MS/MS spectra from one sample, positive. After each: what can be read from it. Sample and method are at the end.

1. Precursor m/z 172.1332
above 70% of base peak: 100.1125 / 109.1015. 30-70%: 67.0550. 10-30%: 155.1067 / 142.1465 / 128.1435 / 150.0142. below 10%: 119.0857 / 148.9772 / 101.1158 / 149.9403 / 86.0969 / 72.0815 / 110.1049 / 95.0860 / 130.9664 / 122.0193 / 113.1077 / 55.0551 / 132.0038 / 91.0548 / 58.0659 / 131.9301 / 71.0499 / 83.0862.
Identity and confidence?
Composition C9H18NO2+; not identified further. Confidence 1.00. tR 4.9 min.
Peaks:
  55.0551 = C4H7+
  67.0550 = C5H7+
  71.0499 = C4H7O+
  83.0862 = C6H11+ loss of C3H7NO2
  91.0548 = C7H7+ loss of C2H11NO2
  95.0860 = C7H11+ loss of C2H7NO2
  109.1015 = C8H13+ loss of CH5NO2
  119.0857 = C9H11+ loss of 2 H2O + NH3
  155.1067 = C9H15O2+ loss of NH3

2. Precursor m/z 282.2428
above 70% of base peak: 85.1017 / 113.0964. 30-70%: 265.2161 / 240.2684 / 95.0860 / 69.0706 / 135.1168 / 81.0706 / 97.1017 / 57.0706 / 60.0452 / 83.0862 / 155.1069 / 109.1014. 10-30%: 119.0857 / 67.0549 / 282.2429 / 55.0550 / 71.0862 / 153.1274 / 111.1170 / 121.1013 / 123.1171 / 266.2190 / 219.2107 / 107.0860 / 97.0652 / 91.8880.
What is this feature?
Composition C17H32NO2+; not identified further. Confidence 0.97. tR 5.0 min.
Peaks:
  55.0550 = C4H7+
  57.0706 = C4H9+
  60.0452 = C2H6NO+
  67.0549 = C5H7+
  69.0706 = C5H9+
  71.0862 = C5H11+
  81.0706 = C6H9+
  83.0862 = C6H11+
  85.1017 = C6H13+
  95.0860 = C7H11+
  97.0652 = C6H9O+
  97.1017 = C7H13+
  107.0860 = C8H11+
  109.1014 = C8H13+
  111.1170 = C8H15+
  113.0964 = C7H13O+
  119.0857 = C9H11+
  121.1013 = C9H13+
  123.1171 = C9H15+
  135.1168 = C10H15+
  153.1274 = C10H17O+
  155.1069 = C9H15O2+
  219.2107 = C16H27+ loss of CH5NO2
  265.2161 = C17H29O2+ loss of NH3
  282.2429 = C17H32NO2+ precursor

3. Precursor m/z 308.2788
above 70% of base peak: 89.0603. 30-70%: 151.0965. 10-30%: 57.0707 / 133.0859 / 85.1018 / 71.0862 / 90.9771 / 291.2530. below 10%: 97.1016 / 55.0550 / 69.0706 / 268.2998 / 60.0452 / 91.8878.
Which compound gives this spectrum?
Likely formula C16H34O4 ([M+NH4]+, ion C16H38NO4+). Class: Organooxygen compounds. Confidence 0.96. tR 5.4 min.
Peaks:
  55.0550 = C4H7+
  57.0707 = C4H9+
  69.0706 = C5H9+
  71.0862 = C5H11+
  85.1018 = C6H13+
  97.1016 = C7H13+
  151.0965 = C6H15O4+
  291.2530 = C16H35O4+ loss of NH3
Structure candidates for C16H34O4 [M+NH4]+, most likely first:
  0.49 2-[2-(2-decoxyethoxy)ethoxy]ethanol, CCCCCCCCCCOCCOCCOCCO
  0.14 2-[2-[2-(8-methylnonoxy)ethoxy]ethoxy]ethanol, CC(C)CCCCCCCOCCOCCOCCO
  0.06 2-[2-[2-(3-methylnonoxy)ethoxy]ethoxy]ethanol, CCCCCCC(C)CCOCCOCCOCCO
  0.04 2-[2-[2-(7-methylnonoxy)ethoxy]ethoxy]ethanol, CCC(C)CCCCCCOCCOCCOCCO
  0.27 something else

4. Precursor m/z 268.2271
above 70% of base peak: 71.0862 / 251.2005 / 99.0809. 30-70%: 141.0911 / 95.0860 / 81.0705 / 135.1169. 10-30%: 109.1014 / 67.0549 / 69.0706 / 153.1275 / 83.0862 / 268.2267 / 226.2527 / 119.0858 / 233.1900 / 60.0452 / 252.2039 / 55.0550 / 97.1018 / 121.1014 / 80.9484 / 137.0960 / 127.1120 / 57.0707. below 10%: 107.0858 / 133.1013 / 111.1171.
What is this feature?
Composition C16H30NO2+; not identified further. Confidence 0.96. tR 4.7 min.
Peaks:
  55.0550 = C4H7+
  57.0707 = C4H9+
  60.0452 = C2H6NO+
  67.0549 = C5H7+
  69.0706 = C5H9+
  71.0862 = C5H11+
  81.0705 = C6H9+
  83.0862 = C6H11+
  95.0860 = C7H11+
  97.1018 = C7H13+
  99.0809 = C6H11O+
  107.0858 = C8H11+
  109.1014 = C8H13+
  111.1171 = C8H15+
  119.0858 = C9H11+
  121.1014 = C9H13+
  127.1120 = C8H15O+
  133.1013 = C10H13+
  135.1169 = C10H15+
  137.0960 = C9H13O+
  141.0911 = C8H13O2+
  153.1275 = C10H17O+
  233.1900 = C16H25O+ loss of H2O + NH3
  251.2005 = C16H27O2+ loss of NH3
  268.2267 = C16H30NO2+ precursor

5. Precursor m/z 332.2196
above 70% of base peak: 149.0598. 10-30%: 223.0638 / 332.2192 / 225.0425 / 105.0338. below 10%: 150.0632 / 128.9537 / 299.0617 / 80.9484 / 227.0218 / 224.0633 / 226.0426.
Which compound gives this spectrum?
Composition C18H31NNaO3+; not identified further. Another ion of the same compound would help confirm this. Confidence 0.97. tR 5.1 min.
Peaks:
  105.0338 = C7H5O+
  149.0598 = C9H9O2+
  332.2192 = C18H31NNaO3+ precursor

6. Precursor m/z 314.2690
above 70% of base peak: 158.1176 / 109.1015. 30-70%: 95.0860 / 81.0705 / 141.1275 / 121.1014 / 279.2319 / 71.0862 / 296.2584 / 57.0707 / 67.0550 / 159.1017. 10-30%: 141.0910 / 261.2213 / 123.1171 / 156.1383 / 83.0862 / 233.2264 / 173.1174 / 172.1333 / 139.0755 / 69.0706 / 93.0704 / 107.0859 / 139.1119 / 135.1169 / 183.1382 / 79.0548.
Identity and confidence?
Composition C18H36NO3+; not identified further. Confidence 1.00. tR 4.8 min.
Peaks:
  57.0707 = C4H9+
  67.0550 = C5H7+
  69.0706 = C5H9+
  71.0862 = C5H11+
  79.0548 = C6H7+
  81.0705 = C6H9+
  83.0862 = C6H11+
  93.0704 = C7H9+
  95.0860 = C7H11+
  107.0859 = C8H11+
  109.1015 = C8H13+
  121.1014 = C9H13+
  123.1171 = C9H15+
  135.1169 = C10H15+
  139.0755 = C8H11O2+
  139.1119 = C9H15O+
  141.0910 = C8H13O2+
  141.1275 = C9H17O+
  156.1383 = C9H18NO+
  158.1176 = C8H16NO2+
  159.1017 = C8H15O3+
  172.1333 = C9H18NO2+
  173.1174 = C9H17O3+
  183.1382 = C11H19O2+
  233.2264 = C17H29+ loss of CH7NO3
  261.2213 = C18H29O+ loss of 2 H2O + NH3
  279.2319 = C18H31O2+ loss of H2O + NH3
  296.2584 = C18H34NO2+ loss of H2O

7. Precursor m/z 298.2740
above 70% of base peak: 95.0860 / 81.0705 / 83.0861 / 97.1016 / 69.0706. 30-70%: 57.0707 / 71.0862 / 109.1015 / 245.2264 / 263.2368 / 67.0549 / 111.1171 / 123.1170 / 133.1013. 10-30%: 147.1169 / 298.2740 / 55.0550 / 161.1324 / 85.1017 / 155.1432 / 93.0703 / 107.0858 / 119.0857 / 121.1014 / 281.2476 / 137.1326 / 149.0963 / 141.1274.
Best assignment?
Composition C18H36NO2+; not identified further. Confidence 1.00. tR 4.6 min.
Peaks:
  55.0550 = C4H7+
  57.0707 = C4H9+
  67.0549 = C5H7+
  69.0706 = C5H9+
  71.0862 = C5H11+
  81.0705 = C6H9+
  83.0861 = C6H11+
  85.1017 = C6H13+
  93.0703 = C7H9+
  95.0860 = C7H11+
  97.1016 = C7H13+
  107.0858 = C8H11+
  109.1015 = C8H13+
  111.1171 = C8H15+
  119.0857 = C9H11+
  121.1014 = C9H13+
  123.1170 = C9H15+
  133.1013 = C10H13+
  137.1326 = C10H17+
  141.1274 = C9H17O+
  147.1169 = C11H15+
  149.0963 = C10H13O+
  155.1432 = C10H19O+
  161.1324 = C12H17+
  245.2264 = C18H29+ loss of 2 H2O + NH3
  263.2368 = C18H31O+ loss of H2O + NH3
  281.2476 = C18H33O2+ loss of NH3
  298.2740 = C18H36NO2+ precursor

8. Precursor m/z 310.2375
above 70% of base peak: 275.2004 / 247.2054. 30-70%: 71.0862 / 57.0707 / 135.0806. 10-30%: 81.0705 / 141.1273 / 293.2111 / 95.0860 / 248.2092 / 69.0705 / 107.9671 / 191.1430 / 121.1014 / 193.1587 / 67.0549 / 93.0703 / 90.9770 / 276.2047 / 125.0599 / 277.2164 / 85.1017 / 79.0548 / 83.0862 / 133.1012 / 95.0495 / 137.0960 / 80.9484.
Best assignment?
Composition C18H32NO3+; not identified further. Confidence 0.99. tR 5.0 min.
Peaks:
  57.0707 = C4H9+
  67.0549 = C5H7+
  69.0705 = C5H9+
  71.0862 = C5H11+
  79.0548 = C6H7+
  81.0705 = C6H9+
  83.0862 = C6H11+
  85.1017 = C6H13+
  93.0703 = C7H9+
  95.0495 = C6H7O+
  95.0860 = C7H11+
  121.1014 = C9H13+
  125.0599 = C7H9O2+
  133.1012 = C10H13+
  135.0806 = C9H11O+
  137.0960 = C9H13O+
  141.1273 = C9H17O+
  191.1430 = C13H19O+
  193.1587 = C13H21O+
  247.2054 = C17H27O+ loss of CH5NO2
  275.2004 = C18H27O2+ loss of H2O + NH3
  293.2111 = C18H29O3+ loss of NH3

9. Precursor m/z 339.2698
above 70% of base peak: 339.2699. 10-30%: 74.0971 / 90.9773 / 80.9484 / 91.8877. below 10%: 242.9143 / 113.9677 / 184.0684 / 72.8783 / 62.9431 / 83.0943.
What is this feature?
Not annotated. tR 4.7 min.

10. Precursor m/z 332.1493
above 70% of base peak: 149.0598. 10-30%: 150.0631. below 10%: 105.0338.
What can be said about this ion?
[M+NH4]+ of C18H18O5: Diethylene glycol dibenzoate, O=C(OCCOCCOC(=O)c1ccccc1)c1ccccc1. Class: Benzene and substituted derivatives. Confidence 0.97. tR 5.0 min.
Peaks:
  105.0338 = C7H5O+ benzoyl
  149.0598 = C9H9O2+ (*CCOC(=O)c1ccccc1)
Structure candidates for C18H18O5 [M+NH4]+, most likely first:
  0.97 Diethylene glycol dibenzoate, O=C(OCCOCCOC(=O)c1ccccc1)c1ccccc1
  0.03 something else

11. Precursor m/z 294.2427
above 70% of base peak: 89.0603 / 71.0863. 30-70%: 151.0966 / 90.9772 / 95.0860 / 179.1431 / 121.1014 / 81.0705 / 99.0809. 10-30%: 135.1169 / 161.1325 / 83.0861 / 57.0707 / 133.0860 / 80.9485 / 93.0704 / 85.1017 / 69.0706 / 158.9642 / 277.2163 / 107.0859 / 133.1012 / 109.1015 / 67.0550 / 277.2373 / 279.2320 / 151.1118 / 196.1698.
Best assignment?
Composition C18H32NO2+; not identified further. Confidence 1.00. tR 5.1 min.
Peaks:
  57.0707 = C4H9+
  67.0550 = C5H7+
  69.0706 = C5H9+
  71.0863 = C5H11+
  81.0705 = C6H9+
  83.0861 = C6H11+
  85.1017 = C6H13+
  93.0704 = C7H9+
  95.0860 = C7H11+
  99.0809 = C6H11O+
  107.0859 = C8H11+
  109.1015 = C8H13+
  121.1014 = C9H13+
  133.1012 = C10H13+
  135.1169 = C10H15+
  151.1118 = C10H15O+
  161.1325 = C12H17+
  179.1431 = C12H19O+
  196.1698 = C12H22NO+ loss of C6H10O
  277.2163 = C18H29O2+ loss of NH3

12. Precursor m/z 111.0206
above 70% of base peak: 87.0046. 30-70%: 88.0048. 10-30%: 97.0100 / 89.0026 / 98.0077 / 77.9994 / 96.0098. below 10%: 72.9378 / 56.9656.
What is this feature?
Unassigned. tR 5.5 min.

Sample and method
Mass spectrometer: Q Exactive
Study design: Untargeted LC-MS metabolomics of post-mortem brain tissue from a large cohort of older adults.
Run details: run type: blank
Title: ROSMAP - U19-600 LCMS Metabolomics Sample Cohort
